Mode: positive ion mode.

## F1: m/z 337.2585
m/z 85.065[196] [C5H9O+] | 87.081[1000] [C5H11O+] | 95.086[85] [C7H11+] | 97.065[115] [C6H9O+] | 103.076[90] [C5H11O2+] | 107.086[103] [C8H11+] | 115.076[162] [C6H11O2+] | 117.091[487] [C6H13O2+] | 119.086[76] [C9H11+] | 123.042[89] | 123.081[226] | 137.096[84] [C9H13O+] | 143.107[102] [C8H15O2+] | 145.122[758] [C8H17O2+] | 163.074[130] | 175.112[73] [C12H15O+] | 175.134[76] [C9H19O3+] | 177.090[69] | 181.085[212] | 203.105[121] | 203.164[171] [C11H23O3+] | 221.115[425] | 261.147[205] | 261.207[89] [C14H29O4+ loss of C3H8O2] | 279.157[862] | 319.155[88] | 319.189[288] | 337.261[158] [C17H37O6+ (precursor)].
Call: C17H37O6+; most likely C17H36O6 as [M+H]+. No structure assigned. Class: Organooxygen compounds. Estimated probability 0.96. Observed at 432 s.
Chance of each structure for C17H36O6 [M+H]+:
CCOCC(C)OCC(C)OCC(C)OCC(C)OCC(C)O (0.08)
CCOC(C)COC(C)COC(C)COC(C)COC(C)CO (0.03)
none of these (0.89)

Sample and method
Acquired on: Q Exactive
Run type: blank
Title: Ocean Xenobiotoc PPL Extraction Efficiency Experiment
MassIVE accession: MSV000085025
